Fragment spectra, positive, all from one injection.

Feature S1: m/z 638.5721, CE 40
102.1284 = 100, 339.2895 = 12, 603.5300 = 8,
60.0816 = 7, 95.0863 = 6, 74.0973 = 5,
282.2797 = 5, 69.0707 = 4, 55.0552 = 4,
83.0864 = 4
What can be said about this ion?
Ion formula C39H76NO5+; adduct and structure open. Class: Glycerolipids. Elutes at 751 s.
Fragment ions: 55.0552: C4H7+ | 69.0707: C5H9+ | 83.0864: C6H11+ | 95.0863: C7H11+

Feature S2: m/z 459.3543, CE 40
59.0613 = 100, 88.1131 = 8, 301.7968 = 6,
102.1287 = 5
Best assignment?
Unknown. Elutes at 748 s.

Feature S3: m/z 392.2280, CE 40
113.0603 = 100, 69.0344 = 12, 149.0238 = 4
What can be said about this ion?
Likely formula C18H30O8 ([M+NH4]+, ion C18H34NO8+). Elutes at 746 s.
Structure candidates for C18H30O8 [M+NH4]+, most likely first: C=C(C)C(=O)OCCOCCOCCOCCOCCOC(=O)C(=C)C (0.53) | other (0.47)
Fragment ions: 69.0344: C4H5O+ | 113.0603: C6H9O2+ | 149.0238: C8H5O3+

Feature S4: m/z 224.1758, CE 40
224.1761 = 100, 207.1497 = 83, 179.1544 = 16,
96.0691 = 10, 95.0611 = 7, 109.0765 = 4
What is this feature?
Ion formula C12H22N3O+; adduct and structure open. Elutes at 749 s.
Fragment ions: 95.0611: C5H7N2+ loss of C7H15NO | 109.0765: C6H9N2+ loss of C6H13NO | 179.1544: C11H19N2+ loss of CH3NO | 207.1497: C12H19N2O+ loss of NH3 | 224.1761: C12H22N3O+ precursor

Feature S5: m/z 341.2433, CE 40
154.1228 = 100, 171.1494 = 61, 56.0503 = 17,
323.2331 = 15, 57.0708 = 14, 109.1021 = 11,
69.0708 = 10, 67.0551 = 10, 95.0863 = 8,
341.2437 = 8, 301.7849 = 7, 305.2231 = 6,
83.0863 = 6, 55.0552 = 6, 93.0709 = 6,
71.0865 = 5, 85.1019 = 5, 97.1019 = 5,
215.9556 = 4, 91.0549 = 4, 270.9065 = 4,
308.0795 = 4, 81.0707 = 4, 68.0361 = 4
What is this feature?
Ion formula C18H33N2O4+; adduct and structure open. Elutes at 748 s.
Fragment ions: 55.0552: C4H7+ | 56.0503: C3H6N+ | 57.0708: C4H9+ | 67.0551: C5H7+ | 69.0708: C5H9+ | 71.0865: C5H11+ | 81.0707: C6H9+ | 83.0863: C6H11+ | 85.1019: C6H13+ | 91.0549: C7H7+ | 93.0709: C7H9+ | 95.0863: C7H11+ | 97.1019: C7H13+ | 109.1021: C8H13+ | 154.1228: C9H16NO+ loss of C9H17NO3 | 171.1494: C9H19N2O+ loss of C9H14O3 | 341.2437: C18H33N2O4+ precursor

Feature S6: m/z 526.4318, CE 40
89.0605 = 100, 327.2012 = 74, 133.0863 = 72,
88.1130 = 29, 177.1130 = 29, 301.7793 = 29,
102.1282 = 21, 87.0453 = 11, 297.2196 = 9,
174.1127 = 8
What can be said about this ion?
Ion formula C27H60NO8+; adduct and structure open. Class: Organooxygen compounds. Elutes at 743 s.
Fragment ions: 87.0453: C4H7O2+ | 174.1127: C8H16NO3+

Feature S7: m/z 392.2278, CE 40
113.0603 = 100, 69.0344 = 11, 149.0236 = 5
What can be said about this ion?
Likely formula C18H30O8 ([M+NH4]+, ion C18H34NO8+). Elutes at 750 s.
Structure candidates for C18H30O8 [M+NH4]+, most likely first: C=C(C)C(=O)OCCOCCOCCOCCOCCOC(=O)C(=C)C (0.53) | other (0.47)
Fragment ions: 69.0344: C4H5O+ | 113.0603: C6H9O2+ | 149.0236: C8H5O3+

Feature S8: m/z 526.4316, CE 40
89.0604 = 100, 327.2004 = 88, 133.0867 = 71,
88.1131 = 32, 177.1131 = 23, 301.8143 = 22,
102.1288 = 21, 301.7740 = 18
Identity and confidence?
Ion formula C27H60NO8+; adduct and structure open. Class: Organooxygen compounds. Elutes at 738 s.

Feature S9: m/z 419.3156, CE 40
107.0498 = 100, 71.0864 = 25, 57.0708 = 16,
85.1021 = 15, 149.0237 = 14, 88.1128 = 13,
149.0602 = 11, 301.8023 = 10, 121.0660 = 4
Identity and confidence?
Likely formula C26H42O4 ([M+H]+, ion C26H43O4+). Elutes at 749 s.
Fragment ions: 57.0708: C4H9+ | 71.0864: C5H11+ | 85.1021: C6H13+ | 107.0498: C7H7O+ | 121.0660: C8H9O+ | 149.0237: C8H5O3+ | 149.0602: C9H9O2+

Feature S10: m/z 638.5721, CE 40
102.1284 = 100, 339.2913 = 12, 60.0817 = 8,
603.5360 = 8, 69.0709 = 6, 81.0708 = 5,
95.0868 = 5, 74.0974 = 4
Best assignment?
Ion formula C39H76NO5+; adduct and structure open. Class: Glycerolipids. Elutes at 747 s.
Fragment ions: 69.0709: C5H9+ | 81.0708: C6H9+ | 95.0868: C7H11+ | 339.2913: C21H39O3+

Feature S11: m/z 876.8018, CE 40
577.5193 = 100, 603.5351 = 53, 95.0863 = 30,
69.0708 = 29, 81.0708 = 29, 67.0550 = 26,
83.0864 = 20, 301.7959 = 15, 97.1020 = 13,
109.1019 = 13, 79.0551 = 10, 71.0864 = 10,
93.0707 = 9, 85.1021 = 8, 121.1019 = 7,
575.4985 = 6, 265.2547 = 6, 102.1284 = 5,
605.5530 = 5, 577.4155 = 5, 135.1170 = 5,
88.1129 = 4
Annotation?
Level 3: TG 52:2 | C55H102O6 | [M+NH4]+. Elutes at 737 s.
Fragment ions: 67.0550: C5H7+ | 69.0708: C5H9+ | 71.0864: C5H11+ | 79.0551: C6H7+ | 81.0708: C6H9+ | 83.0864: C6H11+ | 85.1021: C6H13+ | 88.1129: C5H14N+ | 93.0707: C7H9+ | 95.0863: C7H11+ | 97.1020: C7H13+ | 102.1284: C6H16N+ | 109.1019: C8H13+ | 121.1019: C9H13+ | 135.1170: C10H15+ | 265.2547: C18H33O+ | 605.5530: C39H73O4+

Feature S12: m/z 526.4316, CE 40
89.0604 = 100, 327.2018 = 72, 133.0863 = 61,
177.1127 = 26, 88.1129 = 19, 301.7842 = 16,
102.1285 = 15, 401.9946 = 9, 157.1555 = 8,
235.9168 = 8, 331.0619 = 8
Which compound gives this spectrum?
Likely formula C27H56O8 ([M+NH4]+, ion C27H60NO8+). Class: Organooxygen compounds. Elutes at 748 s.
Structure candidates for C27H56O8 [M+NH4]+, most likely first: CCCCCCCCCCCCCOCCOCCOCCOCCOCCOCCOCCO (0.19) | CCCCCCCCCCCC(C)OCCOCCOCCOCCOCCOCCOCCO (in silico) (0.10) | other (0.71)

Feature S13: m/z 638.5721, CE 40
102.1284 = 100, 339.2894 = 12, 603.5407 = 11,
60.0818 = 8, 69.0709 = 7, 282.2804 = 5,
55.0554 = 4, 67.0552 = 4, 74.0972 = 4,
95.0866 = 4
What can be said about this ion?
Ion formula C39H76NO5+; adduct and structure open. Class: Glycerolipids. Elutes at 742 s.
Fragment ions: 55.0554: C4H7+ | 67.0552: C5H7+ | 69.0709: C5H9+ | 95.0866: C7H11+ | 282.2804: C18H36NO+

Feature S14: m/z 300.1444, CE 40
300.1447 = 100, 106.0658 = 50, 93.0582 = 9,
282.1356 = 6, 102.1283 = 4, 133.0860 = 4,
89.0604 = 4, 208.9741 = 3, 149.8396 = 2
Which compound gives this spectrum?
Ion C14H22NO6+; neutral C14H21NO6, RDBE 5; structure open. Elutes at 740 s.
Fragment ions: 89.0604: C4H9O2+ | 93.0582: C6H7N+• | 102.1283: C6H16N+ loss of C8H6O6 | 106.0658: C7H8N+ loss of C7H14O6 | 133.0860: C6H13O3+ loss of C8H9NO3 | 282.1356: C14H20NO5+ loss of H2O | 300.1447: C14H22NO6+ precursor

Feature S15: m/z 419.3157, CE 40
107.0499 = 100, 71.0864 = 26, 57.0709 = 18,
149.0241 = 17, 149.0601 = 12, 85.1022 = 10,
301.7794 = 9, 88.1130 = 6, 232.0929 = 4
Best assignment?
Likely formula C26H42O4 ([M+H]+, ion C26H43O4+). Elutes at 744 s.
Fragment ions: 57.0709: C4H9+ | 71.0864: C5H11+ | 85.1022: C6H13+ | 107.0499: C7H7O+ | 149.0241: C8H5O3+ | 149.0601: C9H9O2+

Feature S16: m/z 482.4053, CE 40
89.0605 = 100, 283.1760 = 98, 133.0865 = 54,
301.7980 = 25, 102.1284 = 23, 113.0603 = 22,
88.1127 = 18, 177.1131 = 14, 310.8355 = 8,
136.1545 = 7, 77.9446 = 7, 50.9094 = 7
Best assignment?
Ion formula C25H56NO7+; adduct and structure open. Class: Organooxygen compounds. Elutes at 738 s.
Fragment ions: 113.0603: C6H9O2+ | 283.1760: C12H27O7+ loss of C13H29N

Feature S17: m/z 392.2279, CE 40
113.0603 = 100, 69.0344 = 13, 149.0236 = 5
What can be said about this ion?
Likely formula C18H30O8 ([M+NH4]+, ion C18H34NO8+). Elutes at 741 s.
Structure candidates for C18H30O8 [M+NH4]+, most likely first: C=C(C)C(=O)OCCOCCOCCOCCOCCOC(=O)C(=C)C (0.53) | other (0.47)
Fragment ions: 69.0344: C4H5O+ | 113.0603: C6H9O2+ | 149.0236: C8H5O3+

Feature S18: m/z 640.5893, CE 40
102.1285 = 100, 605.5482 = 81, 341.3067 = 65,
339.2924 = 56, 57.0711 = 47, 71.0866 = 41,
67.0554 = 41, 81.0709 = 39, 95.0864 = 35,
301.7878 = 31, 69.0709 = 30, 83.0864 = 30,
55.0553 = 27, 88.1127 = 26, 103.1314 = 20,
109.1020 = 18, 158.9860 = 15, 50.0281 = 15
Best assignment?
Ion formula C39H78NO5+; adduct and structure open. Class: Glycerolipids. Elutes at 738 s.
Fragment ions: 55.0553: C4H7+ | 57.0711: C4H9+ | 67.0554: C5H7+ | 69.0709: C5H9+ | 71.0866: C5H11+ | 81.0709: C6H9+ | 83.0864: C6H11+ | 95.0864: C7H11+ | 109.1020: C8H13+ | 339.2924: C21H39O3+ | 341.3067: C21H41O3+

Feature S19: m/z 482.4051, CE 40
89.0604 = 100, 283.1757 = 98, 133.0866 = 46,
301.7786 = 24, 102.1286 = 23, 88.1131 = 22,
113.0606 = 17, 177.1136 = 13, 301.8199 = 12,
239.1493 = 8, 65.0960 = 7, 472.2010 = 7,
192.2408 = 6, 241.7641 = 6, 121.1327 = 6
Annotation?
Ion formula C25H56NO7+; adduct and structure open. Class: Organooxygen compounds. Elutes at 747 s.
Fragment ions: 113.0606: C6H9O2+

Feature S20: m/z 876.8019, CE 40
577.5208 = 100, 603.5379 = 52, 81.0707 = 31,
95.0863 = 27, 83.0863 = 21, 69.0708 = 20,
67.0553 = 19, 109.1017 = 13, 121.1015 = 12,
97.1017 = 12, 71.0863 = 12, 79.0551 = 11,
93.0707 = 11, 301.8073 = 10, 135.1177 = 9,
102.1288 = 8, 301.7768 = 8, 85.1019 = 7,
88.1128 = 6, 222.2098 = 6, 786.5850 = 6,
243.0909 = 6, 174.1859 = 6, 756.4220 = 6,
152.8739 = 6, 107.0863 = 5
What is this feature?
triacylglycerol; TG 52:2; C55H102O6; [M+NH4]+. Only the total of carbons and double bonds is known. Elutes at 744 s.
Fragment ions: 67.0553: C5H7+ | 69.0708: C5H9+ | 71.0863: C5H11+ | 79.0551: C6H7+ | 81.0707: C6H9+ | 83.0863: C6H11+ | 85.1019: C6H13+ | 88.1128: C5H14N+ | 93.0707: C7H9+ | 95.0863: C7H11+ | 97.1017: C7H13+ | 102.1288: C6H16N+ | 107.0863: C8H11+ | 109.1017: C8H13+ | 121.1015: C9H13+ | 135.1177: C10H15+ | 174.1859: C10H24NO+ | 603.5379: C39H71O4+

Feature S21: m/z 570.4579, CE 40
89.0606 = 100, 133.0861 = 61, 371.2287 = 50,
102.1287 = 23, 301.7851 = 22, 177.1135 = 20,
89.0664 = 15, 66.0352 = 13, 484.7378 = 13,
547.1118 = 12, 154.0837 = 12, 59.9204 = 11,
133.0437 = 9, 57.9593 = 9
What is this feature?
Ion formula C29H64NO9+; adduct and structure open. Class: Organooxygen compounds. Elutes at 749 s.
Fragment ions: 89.0606: C4H9O2+ | 133.0861: C6H13O3+ | 177.1135: C8H17O4+

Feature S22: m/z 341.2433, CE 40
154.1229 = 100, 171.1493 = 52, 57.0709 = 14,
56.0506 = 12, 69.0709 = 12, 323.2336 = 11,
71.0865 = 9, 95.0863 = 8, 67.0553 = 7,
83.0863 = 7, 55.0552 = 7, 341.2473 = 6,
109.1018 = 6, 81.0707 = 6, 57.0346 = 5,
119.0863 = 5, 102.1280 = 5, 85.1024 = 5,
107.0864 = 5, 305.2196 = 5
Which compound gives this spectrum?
Ion formula C18H33N2O4+; adduct and structure open. Elutes at 740 s.
Fragment ions: 55.0552: C4H7+ | 56.0506: C3H6N+ | 57.0346: C3H5O+ | 57.0709: C4H9+ | 67.0553: C5H7+ | 69.0709: C5H9+ | 71.0865: C5H11+ | 81.0707: C6H9+ | 83.0863: C6H11+ | 85.1024: C6H13+ | 95.0863: C7H11+ | 102.1280: C6H16N+ | 107.0864: C8H11+ | 109.1018: C8H13+ | 119.0863: C9H11+ | 154.1229: C9H16NO+ loss of C9H17NO3 | 171.1493: C9H19N2O+ loss of C9H14O3 | 341.2473: C18H33N2O4+ precursor

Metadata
Acquired on: Thermo Q Exactive HF hybrid Orbitrap
Run type: blank
Title: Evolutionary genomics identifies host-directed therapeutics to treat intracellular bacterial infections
